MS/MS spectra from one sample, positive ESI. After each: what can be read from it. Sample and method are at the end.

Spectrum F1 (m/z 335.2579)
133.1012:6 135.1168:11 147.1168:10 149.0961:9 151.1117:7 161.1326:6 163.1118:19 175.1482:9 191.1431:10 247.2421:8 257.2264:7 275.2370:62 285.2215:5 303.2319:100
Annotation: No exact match. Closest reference: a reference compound, C=C1CCC2C(C)(C)CCCC2(C)C1CCC(=CC(=O)OC)COC(C)=O ([M+H]+ 377.2686), shifted by -42.0106 (-C2H2O). Likely C21H34O3, observed as [M+H]+. Treat the relationship as a lead only. Observed at 1227 s.
Annotated peaks: m/z 133.1012 C10H13+ | m/z 135.1168 C10H15+ | m/z 147.1168 C11H15+ | m/z 151.1117 C10H15O+ | m/z 161.1326 C12H17+ | m/z 175.1482 C13H19+ | m/z 257.2264 C19H29+ loss of C2H6O3 | m/z 275.2370 C19H31O+ loss of C2H4O2 | m/z 285.2215 C20H29O+ loss of CH6O2 | m/z 303.2319 C20H31O2+ loss of CH4O

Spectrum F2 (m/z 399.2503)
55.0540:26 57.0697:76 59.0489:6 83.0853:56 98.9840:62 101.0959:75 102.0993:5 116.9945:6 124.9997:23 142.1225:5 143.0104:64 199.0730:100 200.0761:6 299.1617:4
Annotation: Level 2: Tri(butoxyethyl)phosphate | C18H39O7P | [M+H]+ | CCCCOCCOP(=O)(OCCOCCCC)OCCOCCCC. Compound class: Organic phosphoric acids and derivatives. Observed at 1132 s.
Annotated peaks: m/z 55.0540 C4H7+ | m/z 57.0697 C4H9+ | m/z 59.0489 C3H7O+ | m/z 83.0853 C6H11+ | m/z 98.9840 H4O4P+ | m/z 101.0959 C6H13O+ | m/z 124.9997 C2H6O4P+ | m/z 143.0104 C2H8O5P+ | m/z 199.0730 C6H16O5P+ | m/z 299.1617 C12H28O6P+

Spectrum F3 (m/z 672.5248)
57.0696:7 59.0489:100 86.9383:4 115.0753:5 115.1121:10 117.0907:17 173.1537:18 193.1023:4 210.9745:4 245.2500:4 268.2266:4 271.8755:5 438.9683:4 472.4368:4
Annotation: Likely formula C34H70O11 ([M+NH4]+, ion C34H74NO11+). Likely class: Organooxygen compounds. (p = 0.94). Observed at 1208 s.
Annotated peaks: m/z 57.0696 C4H9+ | m/z 59.0489 C3H7O+ | m/z 115.0753 C6H11O2+ | m/z 115.1121 C7H15O+ | m/z 117.0907 C6H13O2+ | m/z 173.1537 C10H21O2+
Ranked candidates for C34H70O11 [M+NH4]+: CCCCOC(C)COC(C)COC(C)COC(C)COC(C)COC(C)COC(C)COC(C)COC(C)COC(C)CO (20%) | CCCCOCC(C)OCC(C)OCC(C)OCC(C)OCC(C)OCC(C)OCC(C)OCC(C)OCC(C)OCC(C)O (in silico) (18%) | something else (62%)

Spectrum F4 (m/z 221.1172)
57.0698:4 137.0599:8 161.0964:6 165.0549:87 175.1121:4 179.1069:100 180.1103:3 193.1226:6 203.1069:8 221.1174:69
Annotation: The ion is C13H17O3+. (p = 1.00). Observed at 1117 s.
Annotated peaks: m/z 137.0599 C8H9O2+ loss of C5H8O | m/z 161.0964 C11H13O+ loss of C2H4O2 | m/z 165.0549 C9H9O3+ loss of C4H8 | m/z 175.1121 C12H15O+ loss of CH2O2 | m/z 179.1069 C11H15O2+ loss of C2H2O | m/z 193.1226 C12H17O2+ loss of CO | m/z 203.1069 C13H15O2+ loss of H2O | m/z 221.1174 C13H17O3+ (precursor)

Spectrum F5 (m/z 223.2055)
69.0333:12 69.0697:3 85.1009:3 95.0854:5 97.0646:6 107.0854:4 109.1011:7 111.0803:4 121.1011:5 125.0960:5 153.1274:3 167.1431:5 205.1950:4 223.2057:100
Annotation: Likely formula C15H26O ([M+H]+, ion C15H27O+). (p = 0.72). Observed at 1188 s.
Annotated peaks: m/z 69.0333 C4H5O+ | m/z 69.0697 C5H9+ | m/z 85.1009 C6H13+ | m/z 95.0854 C7H11+ | m/z 97.0646 C6H9O+ | m/z 107.0854 C8H11+ | m/z 109.1011 C8H13+ | m/z 111.0803 C7H11O+ | m/z 121.1011 C9H13+ | m/z 125.0960 C8H13O+ loss of C7H14 | m/z 153.1274 C10H17O+ loss of C5H10 | m/z 167.1431 C11H19O+ loss of C4H8 | m/z 205.1950 C15H25+ loss of H2O | m/z 223.2057 C15H27O+ (precursor)

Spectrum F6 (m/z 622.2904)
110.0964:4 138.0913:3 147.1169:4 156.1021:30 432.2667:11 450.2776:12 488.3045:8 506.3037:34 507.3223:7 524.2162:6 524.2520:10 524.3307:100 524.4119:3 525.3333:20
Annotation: No confident match or formula. Observed at 1084 s.

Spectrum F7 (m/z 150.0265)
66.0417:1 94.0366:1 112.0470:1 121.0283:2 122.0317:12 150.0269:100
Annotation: No annotation. Observed at 1156 s.

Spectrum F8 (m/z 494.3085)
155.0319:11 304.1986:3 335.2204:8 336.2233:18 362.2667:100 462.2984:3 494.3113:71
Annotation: Not annotated. Observed at 1248 s.

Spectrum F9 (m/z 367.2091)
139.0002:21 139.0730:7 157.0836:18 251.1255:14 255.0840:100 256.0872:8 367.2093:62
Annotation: Likely formula C18H32O6 ([M+Na]+, ion C18H32NaO6+). Likely class: Fatty Acyls. (p = 1.00). Observed at 1096 s.
Annotated peaks: m/z 139.0002 C4H4NaO4+ | m/z 139.0730 C6H12NaO2+ | m/z 157.0836 C6H14NaO3+ | m/z 251.1255 C12H20NaO4+ | m/z 255.0840 C10H16NaO6+ | m/z 367.2093 C18H32NaO6+ (precursor)

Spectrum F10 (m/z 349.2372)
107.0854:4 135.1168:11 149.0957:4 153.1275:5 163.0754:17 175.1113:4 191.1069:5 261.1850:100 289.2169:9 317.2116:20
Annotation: Likely formula C21H32O4 ([M+H]+, ion C21H33O4+). (p = 0.88). Observed at 1255 s.
Annotated peaks: m/z 107.0854 C8H11+ | m/z 135.1168 C10H15+ | m/z 153.1275 C10H17O+ | m/z 163.0754 C10H11O2+ | m/z 175.1113 C12H15O+ | m/z 191.1069 C12H15O2+ | m/z 261.1850 C17H25O2+ loss of C4H8O2 | m/z 289.2169 C19H29O2+ loss of C2H4O2 | m/z 317.2116 C20H29O3+ loss of CH4O

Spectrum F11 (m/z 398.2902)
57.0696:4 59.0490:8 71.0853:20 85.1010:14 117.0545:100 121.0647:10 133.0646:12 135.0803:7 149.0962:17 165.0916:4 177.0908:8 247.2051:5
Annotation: The ion is C22H40NO5+. (p = 1.00). Observed at 1230 s.
Annotated peaks: m/z 57.0696 C4H9+ | m/z 59.0490 C3H7O+ | m/z 71.0853 C5H11+ | m/z 85.1010 C6H13+ | m/z 117.0545 C5H9O3+ | m/z 121.0647 C8H9O+ | m/z 133.0646 C9H9O+ | m/z 135.0803 C9H11O+ | m/z 149.0962 C10H13O+ | m/z 177.0908 C11H13O2+ | m/z 247.2051 C17H27O+

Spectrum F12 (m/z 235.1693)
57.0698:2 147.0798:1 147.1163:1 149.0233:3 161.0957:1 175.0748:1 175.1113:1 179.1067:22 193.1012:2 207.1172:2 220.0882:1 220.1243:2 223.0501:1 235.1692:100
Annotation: Likely formula C15H22O2 ([M+H]+, ion C15H23O2+). (p = 0.95). Observed at 1136 s.
Annotated peaks: m/z 57.0698 C4H9+ | m/z 161.0957 C11H13O+ loss of C4H10O | m/z 175.1113 C12H15O+ loss of C3H8O | m/z 179.1067 C11H15O2+ loss of C4H8 | m/z 235.1692 C15H23O2+ (precursor)

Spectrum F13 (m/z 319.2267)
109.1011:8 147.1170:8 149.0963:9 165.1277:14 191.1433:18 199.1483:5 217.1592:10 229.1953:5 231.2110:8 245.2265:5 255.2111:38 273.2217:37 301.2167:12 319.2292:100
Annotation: C20H30O3, [M+H]+: Steviol or an isomer (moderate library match). C=C1CC23CCC4C(C)(C(=O)O)CCCC4(C)C2CCC1(O)C3. Belongs to Prenol lipids. Observed at 1116 s.
Annotated peaks: m/z 109.1011 C8H13+ | m/z 147.1170 C11H15+ | m/z 165.1277 C11H17O+ | m/z 191.1433 C13H19O+ | m/z 199.1483 C15H19+ | m/z 229.1953 C17H25+ loss of C3H6O3 | m/z 231.2110 C17H27+ loss of C3H4O3 | m/z 255.2111 C19H27+ loss of CH2O2 + H2O | m/z 273.2217 C19H29O+ loss of CH2O2 | m/z 301.2167 C20H29O2+ loss of H2O | m/z 319.2292 C20H31O3+ (precursor)

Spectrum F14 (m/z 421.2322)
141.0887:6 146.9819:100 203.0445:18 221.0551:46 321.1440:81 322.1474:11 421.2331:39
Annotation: Likely formula C18H39O7P ([M+Na]+, ion C18H39NaO7P+). Likely class: Organic phosphoric acids and derivatives. (p = 1.00). Observed at 1131 s.
Annotated peaks: m/z 141.0887 C6H14NaO2+ | m/z 146.9819 C2H5NaO4P+ | m/z 203.0445 C6H13NaO4P+ | m/z 221.0551 C6H15NaO5P+ | m/z 321.1440 C12H27NaO6P+ | m/z 421.2331 C18H39NaO7P+ (precursor)
Ranked candidates for C18H39O7P [M+Na]+: Tri(butoxyethyl)phosphate, CCCCOCCOP(=O)(OCCOCCCC)OCCOCCCC (17%) | something else (83%)

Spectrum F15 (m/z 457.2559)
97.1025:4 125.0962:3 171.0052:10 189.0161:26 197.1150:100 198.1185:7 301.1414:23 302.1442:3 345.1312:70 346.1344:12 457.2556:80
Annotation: Likely formula C25H38O6 ([M+Na]+, ion C25H38NaO6+). (p = 0.98). Observed at 1263 s.
Annotated peaks: m/z 189.0161 C8H6NaO4+ | m/z 197.1150 C9H18NaO3+ | m/z 301.1414 C16H22NaO4+ | m/z 345.1312 C17H22NaO6+ | m/z 457.2556 C25H38NaO6+ (precursor)

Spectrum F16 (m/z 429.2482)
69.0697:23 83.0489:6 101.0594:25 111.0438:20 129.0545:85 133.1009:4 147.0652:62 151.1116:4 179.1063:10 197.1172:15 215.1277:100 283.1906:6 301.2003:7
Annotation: The ion is C22H37O8+. (p = 0.99). Observed at 1109 s.
Annotated peaks: m/z 69.0697 C5H9+ | m/z 83.0489 C5H7O+ | m/z 101.0594 C5H9O2+ | m/z 111.0438 C6H7O2+ | m/z 129.0545 C6H9O3+ | m/z 147.0652 C6H11O4+ | m/z 151.1116 C10H15O+ | m/z 179.1063 C11H15O2+ | m/z 197.1172 C11H17O3+ | m/z 215.1277 C11H19O4+ | m/z 283.1906 C16H27O4+ | m/z 301.2003 C16H29O5+

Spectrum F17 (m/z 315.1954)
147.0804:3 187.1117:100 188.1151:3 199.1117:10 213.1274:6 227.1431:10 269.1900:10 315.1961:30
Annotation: 1,4a-dimethyl-9-oxo-7-propan-2-yl-3,4,10,10a-tetrahydro-2H-phenanthrene-1-carboxylic acid, C20H26O3, [M+H]+, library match (level 2). SMILES CC(C)c1ccc2c(c1)C(=O)CC1C(C)(C(=O)O)CCCC21C. Compound class: Prenol lipids. Observed at 1080 s.
Annotated peaks: m/z 147.0804 C10H11O+ | m/z 187.1117 C13H15O+ | m/z 199.1117 C14H15O+ | m/z 213.1274 C15H17O+ | m/z 227.1431 C16H19O+ loss of C4H8O2 | m/z 269.1900 C19H25O+ loss of CH2O2 | m/z 315.1961 C20H27O3+ (precursor)

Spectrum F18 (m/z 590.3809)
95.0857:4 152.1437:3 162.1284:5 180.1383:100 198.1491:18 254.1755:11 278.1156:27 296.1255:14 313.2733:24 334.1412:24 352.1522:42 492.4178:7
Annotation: Not annotated. Observed at 1225 s.

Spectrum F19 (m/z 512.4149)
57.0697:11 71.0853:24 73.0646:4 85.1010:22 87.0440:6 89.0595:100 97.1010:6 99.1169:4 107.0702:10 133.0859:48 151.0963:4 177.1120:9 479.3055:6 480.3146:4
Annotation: Likely formula C26H54O8 ([M+NH4]+, ion C26H58NO8+). Likely class: Organooxygen compounds. (p = 0.96). Observed at 1186 s.
Annotated peaks: m/z 57.0697 C4H9+ | m/z 71.0853 C5H11+ | m/z 73.0646 C4H9O+ | m/z 85.1010 C6H13+ | m/z 87.0440 C4H7O2+ | m/z 89.0595 C4H9O2+ | m/z 97.1010 C7H13+ | m/z 107.0702 C4H11O3+ | m/z 133.0859 C6H13O3+ | m/z 151.0963 C6H15O4+ | m/z 177.1120 C8H17O4+
Ranked candidates for C26H54O8 [M+NH4]+: Dodecylheptaglycol, CCCCCCCCCCCCOCCOCCOCCOCCOCCOCCOCCO (53%) | something else (47%)

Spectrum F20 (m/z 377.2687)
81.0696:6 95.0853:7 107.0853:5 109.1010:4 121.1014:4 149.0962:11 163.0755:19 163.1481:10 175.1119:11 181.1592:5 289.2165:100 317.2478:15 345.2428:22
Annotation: Best ion formula, uncertain: C23H37O4+. (p = 0.84). Observed at 1274 s.
Annotated peaks: m/z 81.0696 C6H9+ | m/z 95.0853 C7H11+ | m/z 107.0853 C8H11+ | m/z 121.1014 C9H13+ | m/z 149.0962 C10H13O+ | m/z 163.0755 C10H11O2+ | m/z 163.1481 C12H19+ | m/z 175.1119 C12H15O+ | m/z 181.1592 C12H21O+ | m/z 289.2165 C19H29O2+ loss of C4H8O2 | m/z 317.2478 C21H33O2+ loss of C2H4O2 | m/z 345.2428 C22H33O3+ loss of CH4O

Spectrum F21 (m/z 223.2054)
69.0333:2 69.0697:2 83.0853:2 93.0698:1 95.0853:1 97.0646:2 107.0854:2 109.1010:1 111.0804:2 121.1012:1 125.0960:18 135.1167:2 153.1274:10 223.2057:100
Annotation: The ion is C15H27O+. (p = 1.00). Observed at 1190 s.
Annotated peaks: m/z 69.0333 C4H5O+ | m/z 69.0697 C5H9+ | m/z 83.0853 C6H11+ | m/z 93.0698 C7H9+ | m/z 95.0853 C7H11+ | m/z 97.0646 C6H9O+ | m/z 107.0854 C8H11+ | m/z 109.1010 C8H13+ | m/z 111.0804 C7H11O+ | m/z 121.1012 C9H13+ | m/z 125.0960 C8H13O+ loss of C7H14 | m/z 135.1167 C10H15+ loss of C5H12O | m/z 153.1274 C10H17O+ loss of C5H10 | m/z 223.2057 C15H27O+ (precursor)

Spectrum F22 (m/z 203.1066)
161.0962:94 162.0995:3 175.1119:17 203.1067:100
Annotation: The ion is C13H15O2+. (p = 1.00). Observed at 1119 s.
Annotated peaks: m/z 161.0962 C11H13O+ loss of C2H2O | m/z 175.1119 C12H15O+ loss of CO | m/z 203.1067 C13H15O2+ (precursor)

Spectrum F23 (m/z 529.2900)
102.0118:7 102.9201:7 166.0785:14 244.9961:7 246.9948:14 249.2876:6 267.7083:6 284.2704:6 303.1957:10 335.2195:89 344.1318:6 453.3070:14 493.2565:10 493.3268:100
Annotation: Not annotated. Observed at 1259 s.

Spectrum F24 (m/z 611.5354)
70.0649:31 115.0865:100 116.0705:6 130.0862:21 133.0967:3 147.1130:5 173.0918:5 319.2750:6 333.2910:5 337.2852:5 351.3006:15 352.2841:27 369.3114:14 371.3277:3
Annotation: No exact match. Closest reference: a known compound, CCCCCCCCCCCCCCC(=O)OC(CCCCCCC)CCCCCCC(=O)NC(CCCN)C(=O)O ([M+H]+ 597.5201), shifted by +14.0157 (+CH2). So [M+H]+ of C36H70N2O5. The formula is firmer than the structure. Observed at 1216 s.
Annotated peaks: m/z 70.0649 C4H8N+ | m/z 115.0865 C5H11N2O+ | m/z 116.0705 C5H10NO2+ | m/z 130.0862 C6H12NO2+ | m/z 133.0967 C5H13N2O2+ | m/z 147.1130 C6H15N2O2+ | m/z 173.0918 C7H13N2O3+ | m/z 319.2750 C20H35N2O+ | m/z 333.2910 C21H37N2O+ | m/z 337.2852 C20H37N2O2+ | m/z 351.3006 C21H39N2O2+ | m/z 352.2841 C21H38NO3+ | m/z 369.3114 C21H41N2O3+ | m/z 371.3277 C21H43N2O3+

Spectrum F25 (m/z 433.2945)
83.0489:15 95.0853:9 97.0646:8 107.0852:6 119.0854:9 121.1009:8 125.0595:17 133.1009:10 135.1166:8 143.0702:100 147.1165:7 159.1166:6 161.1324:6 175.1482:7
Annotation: The ion is C26H41O5+. (p = 1.00). Observed at 1184 s.
Annotated peaks: m/z 83.0489 C5H7O+ | m/z 95.0853 C7H11+ | m/z 97.0646 C6H9O+ | m/z 107.0852 C8H11+ | m/z 119.0854 C9H11+ | m/z 121.1009 C9H13+ | m/z 125.0595 C7H9O2+ | m/z 133.1009 C10H13+ | m/z 135.1166 C10H15+ | m/z 143.0702 C7H11O3+ | m/z 147.1165 C11H15+ | m/z 159.1166 C12H15+ | m/z 161.1324 C12H17+ | m/z 175.1482 C13H19+

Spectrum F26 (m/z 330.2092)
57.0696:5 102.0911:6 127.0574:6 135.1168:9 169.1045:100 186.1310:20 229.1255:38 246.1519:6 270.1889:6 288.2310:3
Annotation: Likely formula C17H31NO3S ([M+H]+, ion C17H32NO3S+). Likely class: Carboxylic acids and derivatives. (p = 0.92). Observed at 1142 s.
Annotated peaks: m/z 57.0696 C4H9+ | m/z 102.0911 C5H12NO+ | m/z 127.0574 C7H11S+ | m/z 135.1168 C10H15+ | m/z 169.1045 C10H17S+ | m/z 186.1310 C10H20NS+ | m/z 229.1255 C12H21O2S+ | m/z 246.1519 C12H24NO2S+ loss of C5H8O | m/z 270.1889 C15H28NOS+ loss of C2H4O2

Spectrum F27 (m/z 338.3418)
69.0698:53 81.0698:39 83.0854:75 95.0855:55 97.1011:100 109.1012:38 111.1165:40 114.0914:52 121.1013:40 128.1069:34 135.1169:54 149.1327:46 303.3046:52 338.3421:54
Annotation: [M+H]+ of FA 22:1 amide, C22H43NO; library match, given at the level the spectrum supports. Double-bond position and branching are not determined. Class: fatty acid amide. Observed at 1278 s.
Annotated peaks: m/z 69.0698 C5H9+ | m/z 81.0698 C6H9+ | m/z 83.0854 C6H11+ | m/z 95.0855 C7H11+ | m/z 97.1011 C7H13+ | m/z 109.1012 C8H13+ | m/z 111.1165 C8H15+ | m/z 114.0914 C6H12NO+ | m/z 121.1013 C9H13+ | m/z 128.1069 C7H14NO+ | m/z 135.1169 C10H15+ | m/z 149.1327 C11H17+ | m/z 303.3046 C22H39+ loss of H2O + NH3 | m/z 338.3421 C22H44NO+ (precursor)

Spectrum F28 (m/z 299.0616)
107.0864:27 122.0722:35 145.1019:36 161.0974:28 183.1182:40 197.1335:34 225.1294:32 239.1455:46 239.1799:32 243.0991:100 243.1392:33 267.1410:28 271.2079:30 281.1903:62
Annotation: No annotation. Observed at 1153 s.

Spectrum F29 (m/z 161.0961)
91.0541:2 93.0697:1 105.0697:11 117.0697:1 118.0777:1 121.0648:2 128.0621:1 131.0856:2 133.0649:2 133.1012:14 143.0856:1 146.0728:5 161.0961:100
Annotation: The ion is C11H13O+. (p = 1.00). Observed at 1119 s.
Annotated peaks: m/z 91.0541 C7H7+ loss of C4H6O | m/z 93.0697 C7H9+ loss of C4H4O | m/z 105.0697 C8H9+ loss of C3H4O | m/z 117.0697 C9H9+ loss of C2H4O | m/z 121.0648 C8H9O+ loss of C3H4 | m/z 131.0856 C10H11+ loss of CH2O | m/z 133.0649 C9H9O+ loss of C2H4 | m/z 133.1012 C10H13+ loss of CO | m/z 143.0856 C11H11+ loss of H2O | m/z 146.0728 C10H10O+• | m/z 161.0961 C11H13O+ (precursor)

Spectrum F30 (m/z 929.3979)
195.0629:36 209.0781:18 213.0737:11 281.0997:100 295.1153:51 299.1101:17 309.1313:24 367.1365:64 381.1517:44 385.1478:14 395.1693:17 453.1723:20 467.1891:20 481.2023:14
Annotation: No confident match or formula. Observed at 1138 s.

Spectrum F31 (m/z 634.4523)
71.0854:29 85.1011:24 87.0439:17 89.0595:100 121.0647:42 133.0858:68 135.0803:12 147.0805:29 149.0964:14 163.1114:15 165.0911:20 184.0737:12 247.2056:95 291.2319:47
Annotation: Level 2: Nonoxynol-9 | C33H60O10 | [M+NH4]+ | CCCCCCCCCc1ccc(OCCOCCOCCOCCOCCOCCOCCOCCOCCO)cc1. Compound class: Phenol ethers. Observed at 1165 s.
Annotated peaks: m/z 71.0854 C5H11+ (*CCCCC) | m/z 85.1011 C6H13+ (*CCCCCC) | m/z 87.0439 C4H7O2+ | m/z 89.0595 C4H9O2+ (*CCOCCO) | m/z 121.0647 C8H9O+ | m/z 133.0858 C6H13O3+ (*CCOCCOCCO) | m/z 135.0803 C9H11O+ | m/z 147.0805 C10H11O+ | m/z 149.0964 C10H13O+ | m/z 163.1114 C11H15O+ | m/z 165.0911 C10H13O2+ | m/z 247.2056 C17H27O+ (*CCOc1ccc(CCCCCCCCC)cc1) | m/z 291.2319 C19H31O2+ (*CCOCCOc1ccc(CCCCCCCCC)cc1)

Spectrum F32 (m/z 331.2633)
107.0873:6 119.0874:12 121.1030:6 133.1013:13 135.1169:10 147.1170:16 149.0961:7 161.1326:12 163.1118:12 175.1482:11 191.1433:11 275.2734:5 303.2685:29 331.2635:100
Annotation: The ion is C22H35O2+. (p = 1.00). Observed at 1273 s.
Annotated peaks: m/z 133.1013 C10H13+ | m/z 135.1169 C10H15+ | m/z 147.1170 C11H15+ | m/z 149.0961 C10H13O+ | m/z 161.1326 C12H17+ | m/z 163.1118 C11H15O+ | m/z 175.1482 C13H19+ | m/z 191.1433 C13H19O+ | m/z 275.2734 C20H35+ loss of C2O2 | m/z 303.2685 C21H35O+ loss of CO | m/z 331.2635 C22H35O2+ (precursor)

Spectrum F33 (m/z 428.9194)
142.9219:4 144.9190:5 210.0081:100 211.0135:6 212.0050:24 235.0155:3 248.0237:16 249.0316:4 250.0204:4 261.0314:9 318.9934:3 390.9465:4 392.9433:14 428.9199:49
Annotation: No confident match or formula. Observed at 1162 s.

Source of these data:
Source given for the study: environmental samples
Mass spectrometer: Q Exactive
Study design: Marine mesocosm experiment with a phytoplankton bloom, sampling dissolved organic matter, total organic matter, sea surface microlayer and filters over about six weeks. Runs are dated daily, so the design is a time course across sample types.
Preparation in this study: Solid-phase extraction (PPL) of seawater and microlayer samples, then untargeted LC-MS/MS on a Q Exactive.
Extract: solid-phase extraction (PPL)
Material: total organic matter
Setting: seaspray mesocosm
Data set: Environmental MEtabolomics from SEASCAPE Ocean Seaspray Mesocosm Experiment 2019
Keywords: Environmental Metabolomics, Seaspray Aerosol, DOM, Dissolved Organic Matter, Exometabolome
